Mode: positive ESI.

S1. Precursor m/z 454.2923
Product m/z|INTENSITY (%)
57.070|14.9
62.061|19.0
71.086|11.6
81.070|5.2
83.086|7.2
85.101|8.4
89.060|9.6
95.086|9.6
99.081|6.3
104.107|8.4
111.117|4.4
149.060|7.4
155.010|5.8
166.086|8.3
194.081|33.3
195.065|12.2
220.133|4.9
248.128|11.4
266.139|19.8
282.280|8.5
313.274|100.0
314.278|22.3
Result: [M+H]+ of LPE 16:0, C21H44NO7P (rule-based lipid annotation). The spectrum gives chain length, not branching or attachment site. RT 4.7 min.
Annotated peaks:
57.070 C4H9+
62.061 C2H8NO+
71.086 C5H11+
81.070 C6H9+
83.086 C6H11+
85.101 C6H13+
89.060 C4H9O2+
95.086 C7H11+
99.081 C6H11O+
111.117 C8H15+
149.060 C9H9O2+
155.010 C3H8O5P+
166.086 C9H12NO2+
194.081 C10H12NO3+
195.065 C10H11O4+
220.133 C13H18NO2+
248.128 C14H18NO3+
282.280 C18H36NO+
313.274 C19H37O3+

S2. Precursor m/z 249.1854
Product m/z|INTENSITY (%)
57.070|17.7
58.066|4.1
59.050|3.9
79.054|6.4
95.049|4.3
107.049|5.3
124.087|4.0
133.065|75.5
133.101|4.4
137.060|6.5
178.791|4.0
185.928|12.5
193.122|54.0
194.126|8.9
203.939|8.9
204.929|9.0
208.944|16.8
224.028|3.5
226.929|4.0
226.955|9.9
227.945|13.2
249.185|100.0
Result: Likely formula C16H24O2 ([M+H]+, ion C16H25O2+). RT 4.7 min.
Annotated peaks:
57.070 C4H9+
59.050 C3H7O+
79.054 C6H7+
95.049 C6H7O+
107.049 C7H7O+
133.065 C9H9O+
133.101 C10H13+
137.060 C8H9O2+
193.122 C12H17O2+
249.185 C16H25O2+ precursor
Possible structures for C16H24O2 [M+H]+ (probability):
3',5'-Bis(tert-butyl)-4'-hydroxyacetophenone, CC(=O)c1cc(C(C)(C)C)c(O)c(C(C)(C)C)c1: 0.17
1-(3,5-dibutyl-4-hydroxyphenyl)ethanone, CCCCc1cc(C(C)=O)cc(CCCC)c1O: 0.05
other: 0.78

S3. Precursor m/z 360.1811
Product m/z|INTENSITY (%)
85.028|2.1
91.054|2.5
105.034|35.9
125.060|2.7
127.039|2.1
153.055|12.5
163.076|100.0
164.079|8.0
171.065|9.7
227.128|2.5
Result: Composition C20H26NO5+; not identified further. Class: Benzene and substituted derivatives. RT 4.8 min.
Annotated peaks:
105.034 C7H5O+
153.055 C8H9O3+
163.076 C10H11O2+
171.065 C8H11O4+

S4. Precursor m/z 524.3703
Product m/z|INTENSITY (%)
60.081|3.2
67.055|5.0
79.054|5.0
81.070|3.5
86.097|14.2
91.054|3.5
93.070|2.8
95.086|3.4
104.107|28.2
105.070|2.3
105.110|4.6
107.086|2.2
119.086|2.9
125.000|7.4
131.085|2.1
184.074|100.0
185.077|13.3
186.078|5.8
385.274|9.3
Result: Lipid: LPC 18:0 (C26H54NO7P, [M+H]+). Branching and the place of the chain on the backbone are not determined. RT 4.8 min.
Annotated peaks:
67.055 C5H7+
79.054 C6H7+
86.097 C5H12N+
104.107 C5H14NO+
125.000 C2H6O4P+
184.074 C5H15NO4P+

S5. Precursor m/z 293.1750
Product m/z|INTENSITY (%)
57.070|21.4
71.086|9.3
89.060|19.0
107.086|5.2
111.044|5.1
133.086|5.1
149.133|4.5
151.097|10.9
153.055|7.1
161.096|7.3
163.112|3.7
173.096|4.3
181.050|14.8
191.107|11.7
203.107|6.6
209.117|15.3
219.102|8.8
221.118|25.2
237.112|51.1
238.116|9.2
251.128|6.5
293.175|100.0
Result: Composition C17H25O4+; not identified further. RT 4.8 min.
Annotated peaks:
57.070 C4H9+
71.086 C5H11+
107.086 C8H11+
111.044 C6H7O2+
149.133 C11H17+
151.097 C6H15O4+
153.055 C8H9O3+
161.096 C11H13O+
163.112 C11H15O+
173.096 C12H13O+
181.050 C9H9O4+
191.107 C12H15O2+
203.107 C13H15O2+
209.117 C12H17O3+
219.102 C13H15O3+
221.118 C13H17O3+
237.112 C13H17O4+
251.128 C14H19O4+
293.175 C17H25O4+ precursor

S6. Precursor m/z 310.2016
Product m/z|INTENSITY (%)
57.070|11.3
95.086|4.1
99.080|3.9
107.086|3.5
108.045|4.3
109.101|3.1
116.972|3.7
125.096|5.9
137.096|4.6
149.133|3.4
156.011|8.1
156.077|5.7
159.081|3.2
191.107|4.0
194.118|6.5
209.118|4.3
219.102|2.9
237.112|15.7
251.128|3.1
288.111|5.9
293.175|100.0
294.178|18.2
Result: Likely formula C17H24O4 ([M+NH4]+, ion C17H28NO4+). RT 4.8 min.
Annotated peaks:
57.070 C4H9+
95.086 C7H11+
125.096 C8H13O+
137.096 C9H13O+
194.118 C11H16NO2+
209.118 C12H17O3+
237.112 C13H17O4+
293.175 C17H25O4+

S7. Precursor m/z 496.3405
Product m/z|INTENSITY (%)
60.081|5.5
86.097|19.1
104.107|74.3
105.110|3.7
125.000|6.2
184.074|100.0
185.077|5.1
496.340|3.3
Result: Lipid: LPC 16:0 (C24H50NO7P, [M+H]+). Branching and the place of the chain on the backbone are not determined. RT 4.9 min.
Annotated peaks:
60.081 C3H10N+
86.097 C5H12N+
104.107 C5H14NO+
125.000 C2H6O4P+
184.074 C5H15NO4P+
496.340 C24H51NO7P+ precursor

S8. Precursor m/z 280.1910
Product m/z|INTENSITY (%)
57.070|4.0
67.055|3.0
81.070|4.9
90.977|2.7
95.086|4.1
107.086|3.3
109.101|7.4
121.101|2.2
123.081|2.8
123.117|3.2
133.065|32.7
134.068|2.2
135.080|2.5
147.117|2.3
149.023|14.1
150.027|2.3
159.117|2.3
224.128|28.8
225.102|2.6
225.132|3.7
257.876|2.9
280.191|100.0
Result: Composition C16H26NO3+; not identified further. RT 4.9 min.
Annotated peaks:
57.070 C4H9+
67.055 C5H7+
81.070 C6H9+
95.086 C7H11+
107.086 C8H11+
109.101 C8H13+
121.101 C9H13+
123.081 C8H11O+
123.117 C9H15+
133.065 C9H9O+
135.080 C9H11O+
147.117 C11H15+
149.023 C8H5O3+
159.117 C12H15+
224.128 C12H18NO3+
280.191 C16H26NO3+ precursor

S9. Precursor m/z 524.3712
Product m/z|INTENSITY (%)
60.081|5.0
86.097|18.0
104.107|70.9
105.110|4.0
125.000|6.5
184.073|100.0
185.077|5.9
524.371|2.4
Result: [M+H]+ of LPC 18:0, C26H54NO7P (rule-based lipid annotation). RT 5.0 min.
Annotated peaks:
60.081 C3H10N+
86.097 C5H12N+
104.107 C5H14NO+
125.000 C2H6O4P+
184.073 C5H15NO4P+
524.371 C26H55NO7P+ precursor

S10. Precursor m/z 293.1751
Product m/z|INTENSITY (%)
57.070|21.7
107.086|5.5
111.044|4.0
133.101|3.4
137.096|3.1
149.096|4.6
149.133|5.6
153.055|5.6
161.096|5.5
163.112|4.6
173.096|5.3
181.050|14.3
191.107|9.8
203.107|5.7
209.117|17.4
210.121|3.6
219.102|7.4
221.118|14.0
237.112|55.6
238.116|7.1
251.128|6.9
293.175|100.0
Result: Composition C17H25O4+; not identified further. RT 5.0 min.
Annotated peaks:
57.070 C4H9+
107.086 C8H11+
111.044 C6H7O2+
133.101 C10H13+
137.096 C9H13O+
149.096 C10H13O+
149.133 C11H17+
153.055 C8H9O3+
161.096 C11H13O+
163.112 C11H15O+
173.096 C12H13O+
181.050 C9H9O4+
191.107 C12H15O2+
203.107 C13H15O2+
209.117 C12H17O3+
219.102 C13H15O3+
221.118 C13H17O3+
237.112 C13H17O4+
251.128 C14H19O4+
293.175 C17H25O4+ precursor

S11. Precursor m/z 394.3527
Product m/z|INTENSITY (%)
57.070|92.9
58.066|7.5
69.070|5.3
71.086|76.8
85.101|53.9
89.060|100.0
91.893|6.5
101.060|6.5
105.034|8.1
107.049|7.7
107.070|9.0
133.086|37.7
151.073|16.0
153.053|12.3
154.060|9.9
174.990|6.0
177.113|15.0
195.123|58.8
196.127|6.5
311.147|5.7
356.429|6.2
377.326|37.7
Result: Likely formula C21H44O5 ([M+NH4]+, ion C21H48NO5+). RT 5.0 min.
Annotated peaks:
57.070 C4H9+
69.070 C5H9+
71.086 C5H11+
85.101 C6H13+
101.060 C5H9O2+
107.049 C7H7O+
107.070 C4H11O3+
195.123 C8H19O5+
377.326 C21H45O5+
Possible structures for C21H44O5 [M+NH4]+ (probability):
2-[2-[2-(2-tridecoxyethoxy)ethoxy]ethoxy]ethanol, CCCCCCCCCCCCCOCCOCCOCCOCCO: 0.30
2-[2-[2-[2-(11-methyldodecoxy)ethoxy]ethoxy]ethoxy]ethanol, CC(C)CCCCCCCCCCOCCOCCOCCOCCO: 0.05
other: 0.65

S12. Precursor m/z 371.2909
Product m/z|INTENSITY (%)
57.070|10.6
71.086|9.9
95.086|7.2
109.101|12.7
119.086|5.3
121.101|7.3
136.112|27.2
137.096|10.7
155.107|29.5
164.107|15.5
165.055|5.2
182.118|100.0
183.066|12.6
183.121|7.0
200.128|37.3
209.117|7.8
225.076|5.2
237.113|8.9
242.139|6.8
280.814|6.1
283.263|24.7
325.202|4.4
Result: Composition C20H39N2O4+; not identified further. RT 5.0 min.
Annotated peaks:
57.070 C4H9+
71.086 C5H11+
95.086 C7H11+
109.101 C8H13+
119.086 C9H11+
121.101 C9H13+
136.112 C9H14N+
137.096 C9H13O+
155.107 C9H15O2+
164.107 C10H14NO+
165.055 C9H9O3+
182.118 C10H16NO2+
183.066 C9H11O4+
200.128 C10H18NO3+
242.139 C12H20NO4+
283.263 C18H35O2+

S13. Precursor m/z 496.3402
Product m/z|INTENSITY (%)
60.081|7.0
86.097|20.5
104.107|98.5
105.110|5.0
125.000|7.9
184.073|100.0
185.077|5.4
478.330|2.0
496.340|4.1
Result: Fragments are those of a lysophosphatidylcholine. Mass fits LPC 16:0, C24H50NO7P, as [M+H]+. The spectrum gives chain length, not branching or attachment site. RT 5.0 min.
Annotated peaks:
60.081 C3H10N+
86.097 C5H12N+
104.107 C5H14NO+
125.000 C2H6O4P+
184.073 C5H15NO4P+
496.340 C24H51NO7P+ precursor

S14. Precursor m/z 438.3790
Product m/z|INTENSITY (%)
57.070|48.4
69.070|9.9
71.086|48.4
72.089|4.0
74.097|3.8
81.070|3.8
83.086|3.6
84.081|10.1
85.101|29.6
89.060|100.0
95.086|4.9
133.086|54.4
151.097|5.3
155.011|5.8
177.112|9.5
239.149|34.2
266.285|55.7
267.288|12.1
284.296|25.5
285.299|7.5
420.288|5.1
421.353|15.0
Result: Likely formula C23H48O6 ([M+NH4]+, ion C23H52NO6+). RT 5.1 min.
Annotated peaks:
57.070 C4H9+
69.070 C5H9+
71.086 C5H11+
85.101 C6H13+
95.086 C7H11+
151.097 C6H15O4+
239.149 C10H23O6+
421.353 C23H49O6+
Possible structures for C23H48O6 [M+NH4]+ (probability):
2-[2-[2-[2-(2-tridecoxyethoxy)ethoxy]ethoxy]ethoxy]ethanol, CCCCCCCCCCCCCOCCOCCOCCOCCOCCO: 0.30
other: 0.70

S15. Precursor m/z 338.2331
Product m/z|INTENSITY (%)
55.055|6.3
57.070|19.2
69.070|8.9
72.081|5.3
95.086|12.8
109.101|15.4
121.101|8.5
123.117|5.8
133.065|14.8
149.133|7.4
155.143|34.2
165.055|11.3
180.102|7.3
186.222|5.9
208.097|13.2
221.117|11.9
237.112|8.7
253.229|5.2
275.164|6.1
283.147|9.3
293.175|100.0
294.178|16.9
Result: Composition C19H32NO4+; not identified further. RT 5.1 min.
Annotated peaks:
55.055 C4H7+
57.070 C4H9+
69.070 C5H9+
95.086 C7H11+
109.101 C8H13+
121.101 C9H13+
123.117 C9H15+
133.065 C9H9O+
149.133 C11H17+
155.143 C10H19O+
165.055 C9H9O3+
180.102 C10H14NO2+
186.222 C12H28N+
208.097 C11H14NO3+
221.117 C13H17O3+
237.112 C13H17O4+
275.164 C17H23O3+
293.175 C17H25O4+

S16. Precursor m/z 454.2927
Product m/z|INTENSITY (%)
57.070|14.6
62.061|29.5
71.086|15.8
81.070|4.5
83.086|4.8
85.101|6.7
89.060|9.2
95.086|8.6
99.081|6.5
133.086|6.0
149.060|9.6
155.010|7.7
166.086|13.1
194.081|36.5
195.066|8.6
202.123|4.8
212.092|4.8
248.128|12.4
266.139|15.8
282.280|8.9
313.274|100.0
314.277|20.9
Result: Level 3: LPE 16:0 | C21H44NO7P | [M+H]+. The spectrum gives chain length, not branching or attachment site. RT 5.1 min.
Annotated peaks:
57.070 C4H9+
62.061 C2H8NO+
71.086 C5H11+
81.070 C6H9+
83.086 C6H11+
85.101 C6H13+
89.060 C4H9O2+
95.086 C7H11+
99.081 C6H11O+
133.086 C6H13O3+
149.060 C9H9O2+
155.010 C3H8O5P+
166.086 C9H12NO2+
194.081 C10H12NO3+
195.066 C10H11O4+
202.123 C13H16NO+
212.092 C10H14NO4+
248.128 C14H18NO3+
282.280 C18H36NO+
313.274 C19H37O3+

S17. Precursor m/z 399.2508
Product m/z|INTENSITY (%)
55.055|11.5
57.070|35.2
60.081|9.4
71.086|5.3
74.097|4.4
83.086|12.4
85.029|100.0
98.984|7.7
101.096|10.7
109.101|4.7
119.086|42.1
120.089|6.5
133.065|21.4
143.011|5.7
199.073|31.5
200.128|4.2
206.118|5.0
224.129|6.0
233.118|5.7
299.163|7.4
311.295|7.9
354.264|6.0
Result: C18H39O7P, seen as [M+H]+; assigned to Tri(butoxyethyl)phosphate, CCCCOCCOP(=O)(OCCOCCCC)OCCOCCCC. RT 5.1 min.
Annotated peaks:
55.055 C4H7+
57.070 C4H9+ (piece *CCCC)
71.086 C5H11+
83.086 C6H11+
85.029 C4H5O2+
98.984 H4O4P+
101.096 C6H13O+ (piece *CCOCCCC)
109.101 C8H13+
119.086 C9H11+
133.065 C9H9O+
143.011 C2H8O5P+
199.073 C6H16O5P+
299.163 C12H28O6P+ (piece *OP(=O)(OCCOCCCC)OCCOCCCC)
Possible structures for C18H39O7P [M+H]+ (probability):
Tri(butoxyethyl)phosphate, CCCCOCCOP(=O)(OCCOCCCC)OCCOCCCC: 0.91
other: 0.09

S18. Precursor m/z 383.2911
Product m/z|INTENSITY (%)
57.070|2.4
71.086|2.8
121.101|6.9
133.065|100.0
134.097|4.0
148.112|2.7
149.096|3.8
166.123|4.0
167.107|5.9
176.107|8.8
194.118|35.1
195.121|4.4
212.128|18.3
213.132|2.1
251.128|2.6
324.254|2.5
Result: Likely formula C21H35NO4 ([M+NH4]+, ion C21H39N2O4+). RT 5.2 min.
Annotated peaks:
121.101 C9H13+
133.065 C9H9O+
134.097 C9H12N+
166.123 C10H16NO+
167.107 C10H15O2+
176.107 C11H14NO+
194.118 C11H16NO2+
212.128 C11H18NO3+

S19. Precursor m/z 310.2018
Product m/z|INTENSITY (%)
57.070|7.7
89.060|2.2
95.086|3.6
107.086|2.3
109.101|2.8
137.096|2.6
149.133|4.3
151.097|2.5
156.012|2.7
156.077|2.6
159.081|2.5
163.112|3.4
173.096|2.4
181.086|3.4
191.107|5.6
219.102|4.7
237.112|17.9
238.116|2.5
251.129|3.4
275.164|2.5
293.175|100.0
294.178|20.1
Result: Composition C17H28NO4+; not identified further. Possibly formed in the source. RT 5.2 min.
Annotated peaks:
57.070 C4H9+
149.133 C11H17+
191.107 C12H15O2+
237.112 C13H17O4+
293.175 C17H25O4+

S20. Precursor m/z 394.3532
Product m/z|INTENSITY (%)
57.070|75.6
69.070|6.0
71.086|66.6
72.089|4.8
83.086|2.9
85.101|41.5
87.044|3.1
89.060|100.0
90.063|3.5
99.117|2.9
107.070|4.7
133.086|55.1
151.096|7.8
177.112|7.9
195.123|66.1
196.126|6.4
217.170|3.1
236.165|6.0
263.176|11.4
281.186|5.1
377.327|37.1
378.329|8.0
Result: Likely formula C21H44O5 ([M+NH4]+, ion C21H48NO5+). RT 5.2 min.
Annotated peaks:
57.070 C4H9+
69.070 C5H9+
71.086 C5H11+
85.101 C6H13+
107.070 C4H11O3+
151.096 C6H15O4+
195.123 C8H19O5+
377.327 C21H45O5+
Possible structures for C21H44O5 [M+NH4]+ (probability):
2-[2-[2-(2-tridecoxyethoxy)ethoxy]ethoxy]ethanol, CCCCCCCCCCCCCOCCOCCOCCOCCO: 0.30
2-[2-[2-[2-(11-methyldodecoxy)ethoxy]ethoxy]ethoxy]ethanol, CC(C)CCCCCCCCCCOCCOCCOCCOCCO: 0.05
other: 0.65

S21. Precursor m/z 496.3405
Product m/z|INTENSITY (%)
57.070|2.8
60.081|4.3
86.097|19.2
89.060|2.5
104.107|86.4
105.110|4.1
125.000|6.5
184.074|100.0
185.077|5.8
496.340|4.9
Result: Level 3: LPC 16:0 | C24H50NO7P | [M+H]+. RT 5.2 min.
Annotated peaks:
60.081 C3H10N+
86.097 C5H12N+
104.107 C5H14NO+
125.000 C2H6O4P+
184.074 C5H15NO4P+
496.340 C24H51NO7P+ precursor

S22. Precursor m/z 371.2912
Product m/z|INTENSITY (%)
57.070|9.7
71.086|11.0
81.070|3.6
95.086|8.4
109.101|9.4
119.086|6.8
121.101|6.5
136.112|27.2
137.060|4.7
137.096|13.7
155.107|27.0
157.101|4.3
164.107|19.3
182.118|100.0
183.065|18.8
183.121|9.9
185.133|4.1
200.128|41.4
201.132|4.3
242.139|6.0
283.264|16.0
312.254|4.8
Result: Composition C20H39N2O4+; not identified further. RT 5.2 min.
Annotated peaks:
57.070 C4H9+
71.086 C5H11+
95.086 C7H11+
109.101 C8H13+
119.086 C9H11+
121.101 C9H13+
136.112 C9H14N+
137.060 C8H9O2+
137.096 C9H13O+
155.107 C9H15O2+
157.101 C12H13+
164.107 C10H14NO+
182.118 C10H16NO2+
183.065 C9H11O4+
185.133 C14H17+
200.128 C10H18NO3+
242.139 C12H20NO4+
283.264 C18H35O2+
312.254 C18H34NO3+

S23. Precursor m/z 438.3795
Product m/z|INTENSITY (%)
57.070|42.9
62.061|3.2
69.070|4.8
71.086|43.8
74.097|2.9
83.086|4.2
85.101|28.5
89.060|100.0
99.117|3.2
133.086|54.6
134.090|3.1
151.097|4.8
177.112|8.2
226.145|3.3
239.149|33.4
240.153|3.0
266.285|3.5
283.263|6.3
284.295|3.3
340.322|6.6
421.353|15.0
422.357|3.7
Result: Likely formula C23H48O6 ([M+NH4]+, ion C23H52NO6+). Class: Organooxygen compounds. RT 5.2 min.
Annotated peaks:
57.070 C4H9+
69.070 C5H9+
71.086 C5H11+
83.086 C6H11+
85.101 C6H13+
151.097 C6H15O4+
239.149 C10H23O6+
340.322 C21H42NO2+
421.353 C23H49O6+
Possible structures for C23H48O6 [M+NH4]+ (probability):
2-[2-[2-[2-(2-tridecoxyethoxy)ethoxy]ethoxy]ethoxy]ethanol, CCCCCCCCCCCCCOCCOCCOCCOCCOCCO: 0.30
other: 0.70

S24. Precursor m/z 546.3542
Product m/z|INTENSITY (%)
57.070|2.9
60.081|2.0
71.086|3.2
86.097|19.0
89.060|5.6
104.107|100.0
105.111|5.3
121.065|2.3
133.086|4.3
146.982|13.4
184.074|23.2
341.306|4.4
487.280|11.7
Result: C26H54NO7P, seen as [M+Na]+: LPC 18:0. The spectrum gives chain length, not branching or attachment site. RT 5.3 min.
Annotated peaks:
57.070 C4H9+
60.081 C3H10N+
71.086 C5H11+
86.097 C5H12N+
104.107 C5H14NO+
146.982 C2H5NaO4P+
341.306 C21H41O3+
487.280 C23H45NaO7P+

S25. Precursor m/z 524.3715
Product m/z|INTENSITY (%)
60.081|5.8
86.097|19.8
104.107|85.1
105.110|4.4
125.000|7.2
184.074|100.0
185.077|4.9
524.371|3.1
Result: Lipid: LPC 18:0 (C26H54NO7P, [M+H]+). RT 5.4 min.
Annotated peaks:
60.081 C3H10N+
86.097 C5H12N+
104.107 C5H14NO+
125.000 C2H6O4P+
184.074 C5H15NO4P+
524.371 C26H55NO7P+ precursor

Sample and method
Species: Mus musculus
MS platform: Q Exactive
Method: C18 positive mode DDA Q Exactive
Project: Maternal Infant Mouse Antibiotics
